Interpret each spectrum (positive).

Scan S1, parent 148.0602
picco 148.060: 100.0 C5H10NO4+ precursor
picco 130.050: 43.3 C5H8NO3+
picco 84.045: 32.9
picco 102.055: 19.1 C4H8NO2+
picco 130.087: 7.7
picco 84.082: 5.0
Assignment: Neutral formula C5H9NO4 ([M+H]+); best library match glutamic acid, SMILES NC(CCC(=O)O)C(=O)O. Regioisomers cannot be ruled out by MS2. (Organic acids and derivatives / Carboxylic acids and derivatives). RT 18 s.

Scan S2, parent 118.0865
picco 118.086: 100.0 C5H12NO2+ precursor
picco 101.060: 38.5 C5H9O2+
picco 100.076: 17.9 C5H10NO+
picco 83.050: 3.1
Assignment: Ion formula C5H12NO2+; adduct and structure open. RT 19 s.

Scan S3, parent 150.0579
picco 150.058: 100.0 C5H12NO2S+ precursor
picco 104.053: 49.7 C4H10NS+
picco 133.031: 44.7 C5H9O2S+
picco 102.055: 8.6 C4H8NO2+
Assignment: Best structure, with high confidence: Methionine, CSCCC(N)C(=O)O (C5H11NO2S, [M+H]+). Likely class: Carboxylic acids and derivatives. RT 21 s.
Candidates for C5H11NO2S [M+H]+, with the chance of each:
  Methionine, CSCCC(N)C(=O)O: 0.91
  none of these: 0.09

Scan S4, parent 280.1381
picco 262.127: 100.0 C11H20NO6+
picco 280.139: 67.1 C11H22NO7+ precursor
picco 244.117: 11.6 C11H18NO5+
picco 216.122: 11.6 C10H18NO4+
picco 263.129: 10.3
picco 130.086: 8.9 C6H12NO2+
picco 118.085: 8.1 C5H12NO2+
picco 196.098: 5.8
picco 150.057: 5.2
picco 198.112: 4.8 C10H16NO3+
Assignment: Likely formula C11H21NO7 ([M+H]+, ion C11H22NO7+). Likely class: Carboxylic acids and derivatives. RT 21 s.
Candidates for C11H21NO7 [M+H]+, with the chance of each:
  N-(1-Deoxy-1-fructosyl)valine, CC(C)C(NCC1(O)OC(CO)C(O)C1O)C(=O)O: 0.23
  CC(C)C(NCC(=O)C(O)C(O)C(O)CO)C(=O)O: 0.12
  N-(1-deoxy-fructopyranos-1-yl)-valine betaine, CC(C)C(NCC1(O)OCC(O)C(O)C1O)C(=O)O: 0.09
  CC(C)C(NC(C=O)C(O)C(O)C(O)CO)C(=O)O: 0.07
  none of these: 0.49

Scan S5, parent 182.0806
picco 182.081: 100.0 C9H12NO3+ precursor
picco 136.075: 73.7 C8H10NO+
picco 165.054: 70.7 C9H9O3+
picco 123.044: 17.2 C7H7O2+
picco 147.044: 10.5 C9H7O2+
picco 119.049: 7.9 C8H7O+
picco 137.079: 6.1
picco 166.056: 5.3
Assignment: [M+H]+, C9H11NO3, c1cc(O)ccc1CC(N)C(=O)O, Tyrosine [level 2] Stereochemistry is not determined. (Organic acids and derivatives > Carboxylic acids and derivatives). RT 24 s.

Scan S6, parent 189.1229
picco 189.122: 100.0 C8H17N2O3+ precursor
picco 143.117: 79.5 C7H15N2O+
picco 132.102: 50.0 C6H14NO2+
picco 86.098: 24.3
picco 171.113: 12.5 C8H15N2O2+
picco 118.087: 6.3 C5H12NO2+
picco 144.120: 5.9
picco 133.103: 4.7
picco 75.055: 3.5 C2H7N2O+
Assignment: Ion formula C8H17N2O3+; adduct and structure open. Likely class: Carboxylic acids and derivatives. RT 82 s.

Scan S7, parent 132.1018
picco 86.097: 100.0 C5H12N+
picco 132.101: 88.3 C6H14NO2+ precursor
picco 115.069: 4.7
Assignment: Likely formula C6H13NO2 ([M+H]+, ion C6H14NO2+). Likely class: Carboxylic acids and derivatives. RT 90 s.
Candidates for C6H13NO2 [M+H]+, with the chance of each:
  Isoleucine, CCC(C)C(N)C(=O)O: 0.30
  Leucine, CC(C)CC(N)C(=O)O: 0.05
  none of these: 0.65

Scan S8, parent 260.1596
picco 132.102: 100.0 C6H14NO2+
picco 129.066: 56.0 C5H9N2O2+
picco 86.097: 55.3 C5H12N+
picco 260.160: 40.1 C11H22N3O4+ precursor
picco 101.071: 26.3 C4H9N2O+
picco 171.111: 23.1 C8H15N2O2+
picco 143.118: 18.1 C7H15N2O+
picco 203.137: 14.9
picco 129.102: 8.8 C6H13N2O+
picco 242.149: 8.4 C11H20N3O3+
Assignment: Likely formula C11H21N3O4 ([M+H]+, ion C11H22N3O4+). Likely class: Carboxylic acids and derivatives. RT 103 s.

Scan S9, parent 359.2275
picco 147.076: 100.0 C5H11N2O3+
picco 86.097: 65.7 C5H12N+
picco 187.106: 65.5
picco 357.211: 48.3
picco 359.226: 43.3 C16H31N4O5+ precursor
picco 243.133: 39.3 C11H19N2O4+
picco 215.137: 28.7 C10H19N2O3+
picco 130.050: 26.0 C5H8NO3+
picco 242.149: 24.2 C11H20N3O3+
picco 185.165: 23.7 C10H21N2O+
Assignment: Likely formula C16H30N4O5 ([M+H]+, ion C16H31N4O5+). RT 106 s.

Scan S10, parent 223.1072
picco 166.086: 100.0 C9H12NO2+
picco 120.081: 91.9 C8H10N+ phenylalanine immonium
picco 223.107: 81.3 C11H15N2O3+ precursor
picco 177.101: 45.1 C10H13N2O+
picco 167.088: 10.0
picco 121.083: 6.2
picco 129.102: 4.4
Assignment: Putatively Glycyl-L-phenylalanine (C11H14N2O3, [M+H]+): NCC(=O)NC(Cc1ccccc1)C(=O)O No standard was run, so an isomer is possible. Class: Carboxylic acids and derivatives. RT 110 s.

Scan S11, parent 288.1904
picco 171.112: 100.0 C8H15N2O2+
picco 143.118: 81.1 C7H15N2O+
picco 86.098: 40.9
picco 288.190: 34.5 C13H26N3O4+ precursor
picco 136.075: 34.0 C8H10NO+
picco 175.118: 21.4
picco 172.116: 21.0
picco 159.076: 16.6 C6H11N2O3+
picco 201.126: 16.6 C12H15N3+•
picco 129.100: 16.3
Assignment: Likely formula C13H25N3O4 ([M+H]+, ion C13H26N3O4+). RT 119 s.
Candidates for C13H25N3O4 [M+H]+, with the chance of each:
  Gly-Leu-Val, CC(C)CC(NC(=O)CN)C(=O)NC(C(=O)O)C(C)C: 0.06
  Gly-Ile-Val, CCC(C)C(NC(=O)CN)C(=O)NC(C(=O)O)C(C)C: 0.04
  none of these: 0.90

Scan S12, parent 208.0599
picco 162.054: 100.0 C9H8NO2+
picco 208.060: 46.5 C10H10NO4+ precursor
picco 190.049: 38.4 C10H8NO3+
picco 163.058: 8.4
picco 144.045: 4.4 C9H6NO+
Assignment: Ion formula C10H10NO4+; adduct and structure open. RT 133 s.

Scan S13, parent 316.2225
picco 199.144: 100.0 C10H19N2O2+
picco 173.128: 90.6 C8H17N2O2+
picco 201.124: 79.9 C9H17N2O3+
picco 86.098: 56.3
picco 171.149: 51.8 C9H19N2O+
picco 316.219: 24.7 C15H30N3O4+ precursor
picco 199.180: 24.5 C11H23N2O+
picco 227.174: 17.8 C12H23N2O2+
picco 129.102: 15.4 C6H13N2O+
picco 217.145: 13.7 C14H19NO+•
Assignment: Likely formula C15H29N3O4 ([M+H]+, ion C15H30N3O4+). RT 134 s.

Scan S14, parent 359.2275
picco 132.102: 100.0 C6H14NO2+
picco 86.098: 97.0
picco 201.123: 96.7 C9H17N2O3+
picco 229.118: 65.0 C10H17N2O4+
picco 342.201: 46.3 C16H28N3O5+
picco 120.081: 43.5 C8H10N+
picco 183.112: 43.5 C9H15N2O2+
picco 359.229: 35.6 C16H31N4O5+ precursor
picco 211.107: 29.5 C10H15N2O3+
picco 197.127: 29.2
Assignment: Likely formula C16H30N4O5 ([M+H]+, ion C16H31N4O5+). RT 139 s.

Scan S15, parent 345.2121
picco 215.102: 100.0 C9H15N2O4+
picco 187.107: 90.4 C8H15N2O3+
picco 86.097: 43.8 C5H12N+
picco 228.132: 41.9
picco 186.121: 35.8
picco 345.210: 34.4 C15H29N4O5+ precursor
picco 201.123: 33.1 C9H17N2O3+
picco 214.119: 24.6 C9H16N3O3+
picco 229.117: 24.3 C10H17N2O4+
picco 200.138: 22.7 C9H18N3O2+
Assignment: Likely formula C15H28N4O5 ([M+H]+, ion C15H29N4O5+). RT 140 s.

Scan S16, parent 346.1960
picco 201.123: 100.0 C9H17N2O3+
picco 229.117: 88.7 C10H17N2O4+
picco 187.107: 54.7 C8H15N2O3+
picco 215.101: 51.1
picco 346.196: 43.1 C15H28N3O6+ precursor
picco 86.097: 32.0
picco 231.114: 24.2
picco 203.121: 23.0
picco 244.163: 15.4
picco 118.086: 12.3 C5H12NO2+
Assignment: Likely formula C15H27N3O6 ([M+H]+, ion C15H28N3O6+). RT 144 s.

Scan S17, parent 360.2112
picco 229.117: 100.0 C10H17N2O4+
picco 360.212: 89.6 C16H30N3O6+ precursor
picco 86.096: 88.5 C5H12N+
picco 243.133: 75.8 C11H19N2O4+
picco 120.080: 61.0 C8H10N+
picco 201.122: 43.7 C9H17N2O3+
picco 189.123: 25.5 C8H17N2O3+
picco 215.139: 24.7 C10H19N2O3+
picco 143.115: 24.0
picco 129.100: 23.7
Assignment: Likely formula C16H29N3O6 ([M+H]+, ion C16H30N3O6+). RT 146 s.

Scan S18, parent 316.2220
picco 185.128: 100.0 C9H17N2O2+
picco 157.133: 79.3 C8H17N2O+
picco 86.097: 37.7 C5H12N+
picco 316.223: 21.4 C15H30N3O4+ precursor
picco 132.101: 9.6 C6H14NO2+
picco 186.131: 7.4
picco 203.140: 5.6 C9H19N2O3+
picco 245.185: 5.0 C12H25N2O3+
picco 158.135: 4.7
Assignment: Likely formula C15H29N3O4 ([M+H]+, ion C15H30N3O4+). RT 158 s.

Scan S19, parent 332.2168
picco 173.128: 100.0 C8H17N2O2+
picco 201.122: 50.0 C9H17N2O3+
picco 86.097: 20.4 C5H12N+
picco 332.217: 18.5 C15H30N3O5+ precursor
picco 132.100: 10.2
picco 202.126: 7.5
picco 120.080: 6.6 C8H10N+
picco 245.185: 4.4 C12H25N2O3+
picco 174.131: 4.1
Assignment: Likely formula C15H29N3O5 ([M+H]+, ion C15H30N3O5+). Likely class: Carboxylic acids and derivatives. RT 160 s.
Candidates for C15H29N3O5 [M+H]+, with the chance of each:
  Ser-Leu-Leu, CC(C)CC(NC(=O)C(CC(C)C)NC(=O)C(N)CO)C(=O)O: 0.23
  Ser-Leu-Ile, CCC(C)C(NC(=O)C(CC(C)C)NC(=O)C(N)CO)C(=O)O: 0.09
  Ser-Ile-Leu, CCC(C)C(NC(=O)C(N)CO)C(=O)NC(CC(C)C)C(=O)O: 0.07
  Ser-Ile-Ile, CCC(C)C(NC(=O)C(NC(=O)C(N)CO)C(C)CC)C(=O)O: 0.05
  none of these: 0.56

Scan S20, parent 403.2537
picco 233.149: 100.0 C10H21N2O4+
picco 143.118: 44.2 C7H15N2O+
picco 272.160: 40.5 C12H22N3O4+
picco 86.097: 35.4 C5H12N+
picco 403.251: 31.5 C18H35N4O6+ precursor
picco 385.247: 23.4
picco 120.081: 23.2 C8H10N+
picco 187.142: 21.7
picco 401.276: 20.4
picco 171.113: 18.6 C8H15N2O2+
Assignment: Likely formula C18H34N4O6 ([M+H]+, ion C18H35N4O6+). RT 170 s.

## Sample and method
Organism: Mus musculus
MS platform: maXis
Preparation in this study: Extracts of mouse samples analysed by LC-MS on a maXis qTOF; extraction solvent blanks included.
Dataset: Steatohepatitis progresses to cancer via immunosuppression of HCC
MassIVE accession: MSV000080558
